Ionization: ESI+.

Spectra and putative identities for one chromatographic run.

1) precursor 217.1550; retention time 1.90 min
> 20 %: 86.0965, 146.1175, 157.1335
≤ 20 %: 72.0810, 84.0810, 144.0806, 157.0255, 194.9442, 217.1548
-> C10H21N2O3+; most likely C10H20N2O3 as [M+H]+. No structure assigned. Class: Carboxylic acids and derivatives. Confidence 0.97.
Assigned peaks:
  72.0810 C4H10N+
  84.0810 C5H10N+
  86.0965 C5H12N+
  146.1175 C7H16NO2+ (loss of C3H5NO)
  157.1335 C8H17N2O+ (loss of C2H4O2)
  217.1548 C10H21N2O3+ (precursor)

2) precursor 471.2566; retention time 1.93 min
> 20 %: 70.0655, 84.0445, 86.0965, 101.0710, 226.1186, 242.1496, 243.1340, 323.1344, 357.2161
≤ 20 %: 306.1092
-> C20H35N6O7+; most likely C20H34N6O7 as [M+H]+. No structure assigned. Confidence 0.99.
Candidates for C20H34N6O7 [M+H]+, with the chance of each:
  CC(C)CC(NC(=O)C(CCC(N)=O)NC(=O)C1CCCN1C(=O)C(N)CC(N)=O)C(=O)O (in silico) (0.09)
  CCC(C)C(NC(=O)C(CCC(N)=O)NC(=O)C1CCCN1C(=O)C(N)CC(N)=O)C(=O)O (in silico) (0.04)
  none of these (0.87)
Assigned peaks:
  70.0655 C4H8N+
  84.0445 C4H6NO+
  86.0965 C5H12N+
  101.0710 C4H9N2O+
  226.1186 C10H16N3O3+
  242.1496 C11H20N3O3+
  243.1340 C11H19N2O4+
  306.1092 C16H18O6+•
  323.1344 C14H19N4O5+

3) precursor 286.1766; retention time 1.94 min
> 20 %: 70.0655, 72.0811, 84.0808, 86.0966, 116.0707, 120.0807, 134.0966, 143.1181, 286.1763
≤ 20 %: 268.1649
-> C13H24N3O4+; most likely C13H23N3O4 as [M+H]+. No structure assigned. Class: Carboxylic acids and derivatives. Confidence 0.97.
Candidates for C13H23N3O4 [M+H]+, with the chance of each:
  Gly-Ile-Pro, CCC(C)C(NC(=O)CN)C(=O)N1CCCC1C(=O)O (0.33)
  CC(C)CC(N)C(=O)NCC(=O)N1CCCC1C(=O)O (0.04)
  Gly-Leu-Pro, CC(C)CC(NC(=O)CN)C(=O)N1CCCC1C(=O)O (0.04)
  none of these (0.59)
Assigned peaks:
  70.0655 C4H8N+
  72.0811 C4H10N+
  84.0808 C5H10N+
  86.0966 C5H12N+
  116.0707 C5H10NO2+
  120.0807 C8H10N+
  134.0966 C9H12N+
  143.1181 C7H15N2O+
  268.1649 C13H22N3O3+ (loss of H2O)
  286.1763 C13H24N3O4+ (precursor)

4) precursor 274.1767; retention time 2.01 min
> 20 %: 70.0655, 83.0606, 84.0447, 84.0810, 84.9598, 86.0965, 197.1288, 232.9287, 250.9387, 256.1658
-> C12H24N3O4+; most likely C12H23N3O4 as [M+H]+. No structure assigned. Class: Carboxylic acids and derivatives. Confidence 0.91.
Assigned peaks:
  70.0655 C4H8N+
  83.0606 C4H7N2+
  84.0447 C4H6NO+
  84.0810 C5H10N+
  86.0965 C5H12N+
  197.1288 C10H17N2O2+ (loss of C2H7NO2)
  256.1658 C12H22N3O3+ (loss of H2O)

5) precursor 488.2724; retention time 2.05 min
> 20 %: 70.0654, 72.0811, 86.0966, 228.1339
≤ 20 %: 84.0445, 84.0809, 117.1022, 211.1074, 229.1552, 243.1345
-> C21H38N5O8+; most likely C21H37N5O8 as [M+H]+. No structure assigned. Confidence 0.92.
Candidates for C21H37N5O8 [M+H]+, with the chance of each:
  CC(C)CC(NC(=O)C(CCC(=O)O)NC(=O)C(CCC(N)=O)NC(=O)C(N)C(C)C)C(=O)O (in silico) (0.09)
  CCC(C)C(NC(=O)C(CCC(=O)O)NC(=O)C(CCC(N)=O)NC(=O)C(N)C(C)C)C(=O)O (in silico) (0.04)
  none of these (0.87)
Assigned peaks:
  70.0654 C4H8N+
  72.0811 C4H10N+
  84.0445 C4H6NO+
  84.0809 C5H10N+
  86.0966 C5H12N+
  117.1022 C5H13N2O+
  211.1074 C10H15N2O3+
  228.1339 C10H18N3O3+
  229.1552 C11H21N2O3+
  243.1345 C11H19N2O4+

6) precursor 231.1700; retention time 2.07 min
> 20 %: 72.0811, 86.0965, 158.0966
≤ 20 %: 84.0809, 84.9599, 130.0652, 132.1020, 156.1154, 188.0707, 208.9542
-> C11H23N2O3+; most likely C11H22N2O3 as [M+H]+. No structure assigned. Class: Carboxylic acids and derivatives. Confidence 0.96.
Candidates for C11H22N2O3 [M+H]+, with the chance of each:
  Valylleucine, CC(C)CC(NC(=O)C(N)C(C)C)C(=O)O (0.18)
  ValylIsoleucine, CCC(C)C(NC(=O)C(N)C(C)C)C(=O)O (0.06)
  none of these (0.76)
Assigned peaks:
  72.0811 C4H10N+
  84.0809 C5H10N+
  86.0965 C5H12N+
  132.1020 C6H14NO2+ (loss of C5H9NO)

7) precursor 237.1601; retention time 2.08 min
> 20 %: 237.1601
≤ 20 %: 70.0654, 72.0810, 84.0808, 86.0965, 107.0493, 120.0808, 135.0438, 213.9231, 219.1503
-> C13H21N2O2+; most likely C13H20N2O2 as [M+H]+. No structure assigned. Confidence 0.85.
Candidates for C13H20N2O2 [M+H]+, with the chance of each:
  NCCCCCNC(=O)C(O)c1ccccc1 (in silico) (0.17)
  none of these (0.83)
Assigned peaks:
  70.0654 C4H8N+
  72.0810 C4H10N+
  84.0808 C5H10N+
  86.0965 C5H12N+
  107.0493 C7H7O+
  120.0808 C8H10N+
  135.0438 C8H7O2+
  219.1503 C13H19N2O+ (loss of H2O)
  237.1601 C13H21N2O2+ (precursor)

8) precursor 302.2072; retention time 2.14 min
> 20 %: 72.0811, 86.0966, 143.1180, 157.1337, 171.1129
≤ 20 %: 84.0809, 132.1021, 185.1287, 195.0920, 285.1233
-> C14H28N3O4+; most likely C14H27N3O4 as [M+H]+. No structure assigned. Confidence 0.98.
Candidates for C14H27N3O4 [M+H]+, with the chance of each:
  Ala-Val-Ile, CCC(C)C(NC(=O)C(NC(=O)C(C)N)C(C)C)C(=O)O (0.18)
  Ala-Val-Leu, CC(C)CC(NC(=O)C(NC(=O)C(C)N)C(C)C)C(=O)O (0.12)
  none of these (0.70)
Assigned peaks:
  72.0811 C4H10N+
  84.0809 C5H10N+
  86.0966 C5H12N+
  132.1021 C6H14NO2+
  143.1180 C7H15N2O+
  157.1337 C8H17N2O+
  171.1129 C8H15N2O2+
  185.1287 C9H17N2O2+

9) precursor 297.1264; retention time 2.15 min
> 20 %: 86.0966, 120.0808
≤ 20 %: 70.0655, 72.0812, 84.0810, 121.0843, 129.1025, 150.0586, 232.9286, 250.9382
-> Tentative: H-Phe-Met-OH (C14H20N2O3S, [M+H]+), CSCCC(NC(=O)C(N)Cc1ccccc1)C(=O)O, or a close isomer. Class: Carboxylic acids and derivatives.
Assigned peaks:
  70.0655 C4H8N+
  72.0812 C4H10N+
  84.0810 C5H10N+
  86.0966 C5H12N+
  120.0808 C8H10N+
  150.0586 C5H12NO2S+

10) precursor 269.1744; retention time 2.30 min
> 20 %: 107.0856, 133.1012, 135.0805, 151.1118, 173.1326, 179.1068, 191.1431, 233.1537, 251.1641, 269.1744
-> Ion formula C15H25O4+; adduct and structure open. Confidence 1.00.
Assigned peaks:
  107.0856 C8H11+
  133.1012 C10H13+
  135.0805 C9H11O+
  151.1118 C10H15O+
  173.1326 C13H17+ (loss of C2H8O4)
  179.1068 C11H15O2+ (loss of C4H10O2)
  191.1431 C13H19O+ (loss of C2H6O3)
  233.1537 C15H21O2+ (loss of 2 H2O)
  251.1641 C15H23O3+ (loss of H2O)
  269.1744 C15H25O4+ (precursor)

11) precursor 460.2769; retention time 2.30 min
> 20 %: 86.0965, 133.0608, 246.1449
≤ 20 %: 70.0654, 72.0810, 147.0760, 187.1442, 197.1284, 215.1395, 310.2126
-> C20H38N5O7+; most likely C20H37N5O7 as [M+H]+. No structure assigned. Confidence 0.99.
Assigned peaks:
  70.0654 C4H8N+
  72.0810 C4H10N+
  86.0965 C5H12N+
  133.0608 C4H9N2O3+
  147.0760 C5H11N2O3+
  187.1442 C9H19N2O2+
  197.1284 C10H17N2O2+
  215.1395 C10H19N2O3+
  246.1449 C10H20N3O4+
  310.2126 C16H28N3O3+

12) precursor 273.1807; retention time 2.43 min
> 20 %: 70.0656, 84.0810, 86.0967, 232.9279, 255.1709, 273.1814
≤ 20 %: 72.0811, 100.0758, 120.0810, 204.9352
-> Ion formula probably C13H25N2O4+. Confidence 0.59.
Assigned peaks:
  70.0656 C4H8N+
  72.0811 C4H10N+
  84.0810 C5H10N+
  86.0967 C5H12N+
  100.0758 C5H10NO+
  120.0810 C8H10N+
  255.1709 C13H23N2O3+ (loss of H2O)
  273.1814 C13H25N2O4+ (precursor)
